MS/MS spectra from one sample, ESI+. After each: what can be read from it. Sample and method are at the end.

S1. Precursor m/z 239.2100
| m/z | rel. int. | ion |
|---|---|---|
| 239.211 | 100 | precursor |
| 182.154 | 74 | C11H20NO+ (loss of C3H7N) |
| 222.185 | 25 | C14H24NO+ (loss of NH3) |
| 196.169 | 23 | C12H22NO+ (loss of C2H5N) |
| 139.112 | 17 | C9H15O+ |
| 125.096 | 14 | C8H13O+ |
| 124.112 | 14 | C8H14N+ |
| 164.143 | 13 | C11H18N+ (loss of C3H9NO) |
| 98.096 | 12 | C6H12N+ |
| 221.201 | 11 | C14H25N2+ (loss of H2O) |
| 138.128 | 10 | C9H16N+ |
| 126.128 | 7 | C8H16N+ |
| 178.159 | 6 | C12H20N+ (loss of C2H7NO) |
| 127.131 | 5 |  |
| 139.123 | 4 | C8H15N2+ |
| 165.127 | 3 | C11H17O+ (loss of C3H10N2) |
| 140.126 | 3 |  |
| 116.968 | 2 |  |
| 156.138 | 2 |  |
| 179.144 | 2 |  |
| 121.101 | 2 |  |
Composition C14H27N2O+; not identified further. Elutes at 37.0 min.

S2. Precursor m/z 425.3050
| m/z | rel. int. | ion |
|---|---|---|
| 425.305 | 100 | precursor |
| 299.237 | 73 | C21H31O+ |
| 369.242 | 54 | C24H33O3+ (loss of C4H8) |
| 407.294 | 13 | C28H39O2+ (loss of H2O) |
| 341.247 | 4 | C23H33O2+ (loss of C5H8O) |
| 140.107 | 4 |  |
| 313.180 | 4 | C20H25O3+ |
| 141.110 | 3 |  |
| 269.154 | 3 |  |
| 298.229 | 2 |  |
| 325.216 | 2 |  |
| 285.185 | 2 |  |
| 351.232 | 2 |  |
Composition C28H41O3+; not identified further. Elutes at 37.1 min.

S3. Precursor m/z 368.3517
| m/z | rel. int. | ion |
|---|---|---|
| 368.353 | 100 | precursor |
| 270.315 | 33 | C18H40N+ (loss of C5H6O2) |
| 99.044 | 10 | C5H7O2+ |
| 271.319 | 8 |  |
| 324.326 | 7 | C21H42NO+ (loss of C2H4O) |
| 350.342 | 2 | C23H44NO+ (loss of H2O) |
| 161.133 | 1 |  |
| 112.076 | 1 |  |
| 175.148 | 1 |  |
| 98.060 | 1 |  |
| 109.101 | 1 |  |
| 95.085 | 1 |  |
| 243.174 | 1 |  |
| 327.077 | 1 |  |
| 149.132 | 1 |  |
| 351.345 | 1 |  |
| 163.148 | 1 |  |
Likely formula C23H45NO2 ([M+H]+, ion C23H46NO2+). Elutes at 37.1 min.
Structure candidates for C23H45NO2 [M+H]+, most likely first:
- CCCCCCCCCCCCCCCCCCNC(=O)CCC(C)=O (in silico) (0.16)
- not listed (0.84)

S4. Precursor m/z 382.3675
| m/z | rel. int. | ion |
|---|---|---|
| 322.347 | 100 | C22H44N+ (loss of C2H4O2) |
| 323.331 | 44 | C22H43O+ (loss of C2H5NO) |
| 382.372 | 25 | precursor |
| 353.361 | 12 |  |
| 282.315 | 9 | C19H40N+ |
| 364.357 | 8 | C24H46NO+ (loss of H2O) |
| 352.357 | 4 |  |
| 354.367 | 4 |  |
| 95.086 | 3 |  |
| 113.060 | 3 |  |
| 270.315 | 2 |  |
| 109.101 | 2 |  |
Likely formula C24H47NO2 ([M+H]+, ion C24H48NO2+). Elutes at 37.5 min.

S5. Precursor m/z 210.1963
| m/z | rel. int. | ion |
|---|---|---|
| 153.138 | 100 | C9H17N2+ (loss of C3H7N) |
| 138.128 | 50 | C9H16N+ (loss of C3H8N2) |
| 210.196 | 22 | precursor |
| 98.096 | 20 | C6H12N+ |
| 113.107 | 14 | C6H13N2+ (loss of C6H11N) |
| 193.169 | 9 | C12H21N2+ (loss of NH3) |
| 96.081 | 4 | C6H10N+ |
| 150.092 | 4 |  |
| 164.107 | 3 |  |
| 148.112 | 3 |  |
| 192.137 | 3 |  |
| 149.120 | 2 |  |
Likely formula C12H23N3 ([M+H]+, ion C12H24N3+). Elutes at 37.8 min.

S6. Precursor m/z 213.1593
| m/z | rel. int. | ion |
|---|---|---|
| 153.139 | 100 | C9H17N2+ (loss of C2H4O2) |
| 213.159 | 71 | precursor |
| 98.096 | 52 | C6H12N+ |
| 112.112 | 39 | C7H14N+ |
| 138.128 | 23 | C9H16N+ (loss of C2H5NO2) |
| 96.081 | 6 | C6H10N+ |
| 114.091 | 3 |  |
| 113.107 | 2 |  |
| 196.169 | 2 |  |
Likely formula C11H20N2O2 ([M+H]+, ion C11H21N2O2+). Elutes at 38.0 min.

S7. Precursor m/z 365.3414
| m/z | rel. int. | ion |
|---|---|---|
| 113.060 | 100 | C6H9O2+ |
| 109.101 | 82 | C8H13+ |
| 123.117 | 75 | C9H15+ |
| 137.132 | 68 | C10H17+ |
| 95.086 | 59 | C7H11+ |
| 151.148 | 56 | C11H19+ |
| 365.340 | 48 | precursor |
| 155.107 | 45 | C9H15O2+ |
| 137.096 | 34 | C9H13O+ |
| 97.101 | 33 | C7H13+ |
| 123.080 | 30 | C8H11O+ |
| 127.075 | 30 | C7H11O2+ |
| 165.164 | 28 | C12H21+ |
| 347.330 | 27 | C24H43O+ (loss of H2O) |
| 165.127 | 26 | C11H17O+ |
| 111.117 | 25 | C8H15+ |
| 141.091 | 24 | C8H13O2+ |
| 169.122 | 24 | C10H17O2+ |
| 151.112 | 23 | C10H15O+ |
| 179.143 | 23 | C12H19O+ |
| 179.179 | 20 | C13H23+ |
| 197.153 | 19 | C12H21O2+ |
| 319.336 | 16 | C23H43+ (loss of CH2O2) |
| 183.138 | 15 | C11H19O2+ |
| 193.158 | 15 | C13H21O+ |
| 221.190 | 14 | C15H25O+ |
| 193.195 | 14 | C14H25+ |
| 111.081 | 13 | C7H11O+ |
Composition C24H45O2+; not identified further. Elutes at 38.0 min.

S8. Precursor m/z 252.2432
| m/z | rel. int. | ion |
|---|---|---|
| 140.143 | 100 | C9H18N+ |
| 153.138 | 50 | C9H17N2+ (loss of C6H13N) |
| 252.244 | 21 | precursor |
| 195.185 | 19 | C12H23N2+ (loss of C3H7N) |
| 180.174 | 13 | C12H22N+ (loss of C3H8N2) |
| 138.128 | 9 | C9H16N+ |
| 155.154 | 6 | C9H19N2+ (loss of C6H11N) |
| 98.096 | 5 | C6H12N+ |
| 113.107 | 2 |  |
| 235.217 | 2 |  |
Likely formula C15H29N3 ([M+H]+, ion C15H30N3+). Elutes at 38.0 min.

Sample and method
Source: Homo sapiens
Instrument: LTQ Orbitrap Velos
Treatment: icMERS-CoV infection
Time: 36 h
Method: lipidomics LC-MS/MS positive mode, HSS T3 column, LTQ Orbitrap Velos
Material: primary human airway epithelial cells
Title: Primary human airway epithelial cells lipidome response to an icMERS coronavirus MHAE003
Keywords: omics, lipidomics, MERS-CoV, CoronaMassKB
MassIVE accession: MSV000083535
